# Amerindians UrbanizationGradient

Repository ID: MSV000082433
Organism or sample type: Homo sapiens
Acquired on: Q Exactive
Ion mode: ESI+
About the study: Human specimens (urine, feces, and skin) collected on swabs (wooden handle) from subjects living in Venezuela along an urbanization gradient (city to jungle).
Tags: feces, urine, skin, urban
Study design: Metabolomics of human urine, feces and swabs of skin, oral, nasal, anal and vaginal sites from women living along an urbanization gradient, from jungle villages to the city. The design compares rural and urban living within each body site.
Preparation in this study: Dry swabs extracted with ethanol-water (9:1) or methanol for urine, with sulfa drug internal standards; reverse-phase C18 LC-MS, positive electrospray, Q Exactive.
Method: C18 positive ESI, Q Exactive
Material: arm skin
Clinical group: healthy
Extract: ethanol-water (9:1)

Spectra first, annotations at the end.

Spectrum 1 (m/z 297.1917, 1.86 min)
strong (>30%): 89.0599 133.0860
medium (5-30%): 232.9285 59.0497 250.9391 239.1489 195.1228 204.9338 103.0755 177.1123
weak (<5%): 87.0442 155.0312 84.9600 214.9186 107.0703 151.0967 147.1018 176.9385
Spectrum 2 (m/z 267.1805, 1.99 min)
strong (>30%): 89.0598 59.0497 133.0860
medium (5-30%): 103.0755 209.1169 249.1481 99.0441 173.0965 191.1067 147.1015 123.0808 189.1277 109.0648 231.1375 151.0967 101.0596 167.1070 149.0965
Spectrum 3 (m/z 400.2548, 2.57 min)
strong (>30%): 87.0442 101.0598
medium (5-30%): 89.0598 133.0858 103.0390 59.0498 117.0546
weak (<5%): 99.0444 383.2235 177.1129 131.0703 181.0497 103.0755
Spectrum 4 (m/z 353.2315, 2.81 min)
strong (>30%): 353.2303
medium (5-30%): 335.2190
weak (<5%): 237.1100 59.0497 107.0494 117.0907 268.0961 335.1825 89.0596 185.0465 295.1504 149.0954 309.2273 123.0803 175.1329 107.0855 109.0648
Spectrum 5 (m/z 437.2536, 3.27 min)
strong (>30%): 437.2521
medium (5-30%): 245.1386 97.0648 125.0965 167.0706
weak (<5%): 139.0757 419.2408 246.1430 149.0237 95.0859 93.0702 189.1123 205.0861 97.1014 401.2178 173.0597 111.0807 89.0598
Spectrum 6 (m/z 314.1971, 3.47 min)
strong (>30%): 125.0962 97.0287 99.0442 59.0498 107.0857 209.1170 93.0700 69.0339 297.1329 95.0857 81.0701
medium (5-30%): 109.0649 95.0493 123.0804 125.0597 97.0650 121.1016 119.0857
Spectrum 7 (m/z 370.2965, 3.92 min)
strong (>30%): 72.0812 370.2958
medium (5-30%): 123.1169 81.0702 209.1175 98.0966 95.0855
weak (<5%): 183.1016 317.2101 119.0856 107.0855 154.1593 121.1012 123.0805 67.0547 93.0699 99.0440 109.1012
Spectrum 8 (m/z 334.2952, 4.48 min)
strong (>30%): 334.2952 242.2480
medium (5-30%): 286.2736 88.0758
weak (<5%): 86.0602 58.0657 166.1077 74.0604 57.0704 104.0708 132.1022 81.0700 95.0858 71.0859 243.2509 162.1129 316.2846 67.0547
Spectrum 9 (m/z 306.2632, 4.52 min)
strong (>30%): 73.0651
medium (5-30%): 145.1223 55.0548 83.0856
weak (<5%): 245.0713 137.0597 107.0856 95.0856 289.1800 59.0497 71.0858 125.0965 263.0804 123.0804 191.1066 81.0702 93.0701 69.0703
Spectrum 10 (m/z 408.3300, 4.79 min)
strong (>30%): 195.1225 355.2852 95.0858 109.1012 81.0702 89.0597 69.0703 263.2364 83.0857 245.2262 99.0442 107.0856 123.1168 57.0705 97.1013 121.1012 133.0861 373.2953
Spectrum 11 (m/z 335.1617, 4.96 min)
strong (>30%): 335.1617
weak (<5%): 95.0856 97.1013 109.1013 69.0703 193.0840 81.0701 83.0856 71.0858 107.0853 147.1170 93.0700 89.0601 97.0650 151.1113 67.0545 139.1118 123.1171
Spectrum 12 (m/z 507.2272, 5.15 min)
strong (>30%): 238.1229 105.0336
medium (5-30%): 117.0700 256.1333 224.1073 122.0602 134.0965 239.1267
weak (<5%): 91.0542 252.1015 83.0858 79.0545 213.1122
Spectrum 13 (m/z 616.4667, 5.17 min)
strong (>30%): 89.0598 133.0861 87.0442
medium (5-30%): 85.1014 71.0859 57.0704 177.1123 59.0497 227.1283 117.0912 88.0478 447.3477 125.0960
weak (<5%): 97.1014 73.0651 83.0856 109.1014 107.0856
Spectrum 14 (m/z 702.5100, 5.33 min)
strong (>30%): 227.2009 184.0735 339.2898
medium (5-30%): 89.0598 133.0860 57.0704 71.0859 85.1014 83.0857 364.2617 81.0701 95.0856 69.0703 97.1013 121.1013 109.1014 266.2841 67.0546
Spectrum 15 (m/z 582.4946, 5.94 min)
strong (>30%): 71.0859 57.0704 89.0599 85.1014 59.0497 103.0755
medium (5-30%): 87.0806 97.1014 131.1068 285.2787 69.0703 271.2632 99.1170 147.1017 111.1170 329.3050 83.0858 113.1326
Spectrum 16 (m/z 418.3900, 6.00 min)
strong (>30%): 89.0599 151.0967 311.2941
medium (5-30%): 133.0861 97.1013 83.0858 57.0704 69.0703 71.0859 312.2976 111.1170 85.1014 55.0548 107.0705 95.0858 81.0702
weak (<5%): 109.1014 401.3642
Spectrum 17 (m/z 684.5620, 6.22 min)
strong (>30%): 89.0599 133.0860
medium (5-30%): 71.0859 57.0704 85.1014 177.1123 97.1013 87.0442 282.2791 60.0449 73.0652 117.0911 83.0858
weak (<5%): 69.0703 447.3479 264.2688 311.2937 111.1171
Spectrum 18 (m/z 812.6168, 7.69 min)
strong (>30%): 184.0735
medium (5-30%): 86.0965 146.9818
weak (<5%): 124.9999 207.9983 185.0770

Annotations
1 (297.1917): The ion is C13H29O7+. Class: Organooxygen compounds.
Peak formulas, by exact mass: 59.0497 = C3H7O+; 87.0442 = C4H7O2+; 89.0599 = C4H9O2+; 103.0755 = C5H11O2+; 133.0860 = C6H13O3+; 177.1123 = C8H17O4+; 195.1228 = C8H19O5+; 239.1489 = C10H23O6+ loss of C3H6O
2 (267.1805): C12H27O6+; most likely C12H26O6 as [M+H]+. No structure assigned. Class: Organooxygen compounds.
Peak formulas, by exact mass: 59.0497 = C3H7O+; 89.0598 = C4H9O2+; 99.0441 = C5H7O2+; 101.0596 = C5H9O2+; 103.0755 = C5H11O2+; 109.0648 = C7H9O+; 123.0808 = C8H11O+; 133.0860 = C6H13O3+; 147.1015 = C7H15O3+; 149.0965 = C10H13O+; 151.0967 = C6H15O4+; 167.1070 = C10H15O2+
3 (400.2548): C17H38NO9+; most likely C17H34O9 as [M+NH4]+. No structure assigned.
Peak formulas, by exact mass: 59.0498 = C3H7O+; 87.0442 = C4H7O2+; 89.0598 = C4H9O2+; 101.0598 = C5H9O2+; 103.0390 = C4H7O3+; 117.0546 = C5H9O3+; 133.0858 = C6H13O3+
Ranked candidates for C17H34O9 [M+NH4]+: COCCOCCOCCOCCOCCOCCOCCC(=O)OC, p=0.16; CCOC(=O)CCOCCOCCOCCOCCOCCOCCO, p=0.12; none of these, p=0.72
4 (353.2315): C18H34NaO5+; most likely C18H34O5 as [M+Na]+. No structure assigned.
Peak formulas, by exact mass: 59.0497 = C3H7O+; 107.0494 = C7H7O+; 107.0855 = C8H11+; 109.0648 = C7H9O+; 117.0907 = C6H13O2+; 123.0803 = C8H11O+; 149.0954 = C10H13O+; 175.1329 = C9H19O3+; 237.1100 = C11H18NaO4+; 295.1504 = C14H24NaO5+ loss of C4H10; 335.2190 = C18H32NaO4+ loss of H2O; 353.2303 = C18H34NaO5+ (precursor)
5 (437.2536): Formula only (level 4): ion C24H37O7+; adduct uncertain.
Peak formulas, by exact mass: 93.0702 = C7H9+; 95.0859 = C7H11+; 97.0648 = C6H9O+; 97.1014 = C7H13+; 111.0807 = C7H11O+; 125.0965 = C8H13O+; 139.0757 = C8H11O2+; 149.0237 = C8H5O3+; 167.0706 = C9H11O3+; 173.0597 = C11H9O2+; 189.1123 = C9H17O4+; 205.0861 = C12H13O3+; 245.1386 = C12H21O5+; 437.2521 = C24H37O7+ (precursor)
6 (314.1971): C16H28NO5+; most likely C16H24O5 as [M+NH4]+. No structure assigned.
Peak formulas, by exact mass: 59.0498 = C3H7O+; 69.0339 = C4H5O+; 81.0701 = C6H9+; 93.0700 = C7H9+; 95.0493 = C6H7O+; 95.0857 = C7H11+; 97.0287 = C5H5O2+; 97.0650 = C6H9O+; 99.0442 = C5H7O2+; 107.0857 = C8H11+; 109.0649 = C7H9O+; 119.0857 = C9H11+; 121.1016 = C9H13+; 123.0804 = C8H11O+; 125.0597 = C7H9O2+; 125.0962 = C8H13O+; 209.1170 = C12H17O3+
7 (370.2965): Formula C21H39NO4, ion [M+H]+. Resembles Methyl 1,2,2,6,6-pentamethyl-4-piperidinyl sebacate (COC(=O)CCCCCCCCC(=O)OC1CC(C)(C)N(C)C(C)(C)C1) but not peak for peak; possibly an isomer.
Peak formulas, by exact mass: 67.0547 = C5H7+; 72.0812 = C4H10N+; 81.0702 = C6H9+; 93.0699 = C7H9+; 95.0855 = C7H11+; 98.0966 = C6H12N+; 121.1012 = C9H13+; 123.1169 = C9H15+; 154.1593 = C10H20N+; 370.2958 = C21H40NO4+ (precursor)
8 (334.2952): The ion is C18H40NO4+. Class: Organonitrogen compounds.
Peak formulas, by exact mass: 57.0704 = C4H9+; 58.0657 = C3H8N+; 67.0547 = C5H7+; 71.0859 = C5H11+; 74.0604 = C3H8NO+; 81.0700 = C6H9+; 86.0602 = C4H8NO+; 88.0758 = C4H10NO+; 95.0858 = C7H11+; 104.0708 = C4H10NO2+; 132.1022 = C6H14NO2+; 162.1129 = C7H16NO3+; 166.1077 = C6H16NO4+; 242.2480 = C15H32NO+ loss of C3H8O3; 286.2736 = C17H36NO2+ loss of CH4O2; 316.2846 = C18H38NO3+ loss of H2O; 334.2952 = C18H40NO4+ (precursor)
9 (306.2632): The ion is C16H36NO4+.
Peak formulas, by exact mass: 55.0548 = C4H7+; 73.0651 = C4H9O+; 83.0856 = C6H11+; 95.0856 = C7H11+; 107.0856 = C8H11+; 145.1223 = C8H17O2+
Ranked candidates for C16H32O4 [M+NH4]+: 1,6,11,16-tetraoxacycloicosane, C1CCOCCCCOCCCCOCCCCOC1, p=0.34; none of these, p=0.66
10 (408.3300): C21H46NO6+; most likely C21H42O6 as [M+NH4]+. No structure assigned.
Peak formulas, by exact mass: 57.0705 = C4H9+; 69.0703 = C5H9+; 81.0702 = C6H9+; 83.0857 = C6H11+; 95.0858 = C7H11+; 97.1013 = C7H13+; 99.0442 = C5H7O2+; 107.0856 = C8H11+; 109.1012 = C8H13+; 121.1012 = C9H13+; 123.1168 = C9H15+; 195.1225 = C8H19O5+; 245.2262 = C18H29+; 263.2364 = C18H31O+; 355.2852 = C21H39O4+ loss of 2 H2O + NH3; 373.2953 = C21H41O5+ loss of H2O + NH3
11 (335.1617): The ion is C20H24NaO3+. Another ion of the same compound would help confirm this.
Peak formulas, by exact mass: 67.0545 = C5H7+; 69.0703 = C5H9+; 71.0858 = C5H11+; 81.0701 = C6H9+; 83.0856 = C6H11+; 93.0700 = C7H9+; 95.0856 = C7H11+; 97.0650 = C6H9O+; 97.1013 = C7H13+; 107.0853 = C8H11+; 109.1013 = C8H13+; 123.1171 = C9H15+; 139.1118 = C9H15O+; 147.1170 = C11H15+; 151.1113 = C10H15O+; 193.0840 = C9H14NaO3+; 335.1617 = C20H24NaO3+ (precursor)
12 (507.2272): C32H30N2O4, seen as [M+H]+. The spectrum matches Asperphenamate, O=C(NC(COC(=O)C(Cc1ccccc1)NC(=O)c1ccccc1)Cc1ccccc1)c1ccccc1 (MSI level 2). No standard was run, so an isomer is possible. Class: Carboxylic acids and derivatives.
Peak formulas, by exact mass: 79.0545 = C6H7+; 91.0542 = C7H7+ benzyl/tropylium; 105.0336 = C7H5O+ benzoyl; 117.0700 = C9H9+; 122.0602 = C7H8NO+; 134.0965 = C9H12N+; 224.1073 = C15H14NO+; 238.1229 = C16H16NO+; 252.1015 = C16H14NO2+; 256.1333 = C16H18NO2+
13 (616.4667): C30H66NO11+; most likely C30H62O11 as [M+NH4]+. No structure assigned. Class: Organooxygen compounds.
Peak formulas, by exact mass: 57.0704 = C4H9+; 59.0497 = C3H7O+; 71.0859 = C5H11+; 73.0651 = C4H9O+; 83.0856 = C6H11+; 85.1014 = C6H13+; 87.0442 = C4H7O2+; 89.0598 = C4H9O2+; 97.1014 = C7H13+; 107.0856 = C8H11+; 109.1014 = C8H13+; 117.0912 = C6H13O2+; 125.0960 = C8H13O+; 133.0861 = C6H13O3+; 177.1123 = C8H17O4+; 227.1283 = C12H19O4+
Ranked candidates for C30H62O11 [M+NH4]+: CCCCCCCCCCOCCOCCOCCOCCOCCOCCOCCOCCOCCOCCO, p=0.46; none of these, p=0.54
14 (702.5100): Fragments are those of a phosphatidylcholine. Mass fits PC 30:2, C38H72NO8P, as [M+H]+. Sum composition; the individual chains are not resolved.
Peak formulas, by exact mass: 57.0704 = C4H9+; 67.0546 = C5H7+; 69.0703 = C5H9+; 71.0859 = C5H11+; 81.0701 = C6H9+; 83.0857 = C6H11+; 85.1014 = C6H13+; 95.0856 = C7H11+; 97.1013 = C7H13+; 109.1014 = C8H13+; 121.1013 = C9H13+; 184.0735 = C5H15NO4P+; 227.2009 = C14H27O2+; 266.2841 = C18H36N+; 339.2898 = C21H39O3+; 364.2617 = C18H39NO4P+
15 (582.4946): C31H68NO8+; most likely C31H64O8 as [M+NH4]+. No structure assigned. Class: Organooxygen compounds.
Peak formulas, by exact mass: 57.0704 = C4H9+; 59.0497 = C3H7O+; 69.0703 = C5H9+; 71.0859 = C5H11+; 83.0858 = C6H11+; 85.1014 = C6H13+; 87.0806 = C5H11O+; 97.1014 = C7H13+; 99.1170 = C7H15+; 103.0755 = C5H11O2+; 111.1170 = C8H15+; 113.1326 = C8H17+; 131.1068 = C7H15O2+; 147.1017 = C7H15O3+; 271.2632 = C17H35O2+; 285.2787 = C18H37O2+
Ranked candidates for C31H64O8 [M+NH4]+: CCCCCCCCCCCCCOCC(C)OCC(C)OCC(C)OCC(C)OCCOCCOCCO, p=0.11; CCCCCCCCCCCCCOCCOCC(C)OCC(C)OCC(C)OCC(C)OCCOCCO (in silico), p=0.09; none of these, p=0.80
16 (418.3900): C24H52NO4+; most likely C24H48O4 as [M+NH4]+. No structure assigned. Class: Organooxygen compounds.
Peak formulas, by exact mass: 55.0548 = C4H7+; 57.0704 = C4H9+; 69.0703 = C5H9+; 71.0859 = C5H11+; 81.0702 = C6H9+; 83.0858 = C6H11+; 85.1014 = C6H13+; 95.0858 = C7H11+; 97.1013 = C7H13+; 107.0705 = C4H11O3+; 109.1014 = C8H13+; 111.1170 = C8H15+; 151.0967 = C6H15O4+; 401.3642 = C24H49O4+ loss of NH3
Ranked candidates for C24H48O4 [M+NH4]+: 2-[2-[2-[(Z)-octadec-9-enoxy]ethoxy]ethoxy]ethanol, CCCCCCCCC=CCCCCCCCCOCCOCCOCCO, p=0.44; none of these, p=0.56
17 (684.5620): The ion is C36H78NO10+. Class: Organooxygen compounds.
Peak formulas, by exact mass: 57.0704 = C4H9+; 69.0703 = C5H9+; 71.0859 = C5H11+; 73.0652 = C4H9O+; 83.0858 = C6H11+; 85.1014 = C6H13+; 87.0442 = C4H7O2+; 97.1013 = C7H13+; 111.1171 = C8H15+; 117.0911 = C6H13O2+; 264.2688 = C18H34N+; 282.2791 = C18H36NO+; 311.2937 = C20H39O2+
18 (812.6168): Lipid PC 38:3 (C46H86NO8P, [M+H]+); chains and positions are not fixed.
Peak formulas, by exact mass: 86.0965 = C5H12N+; 124.9999 = C2H6O4P+; 184.0735 = C5H15NO4P+
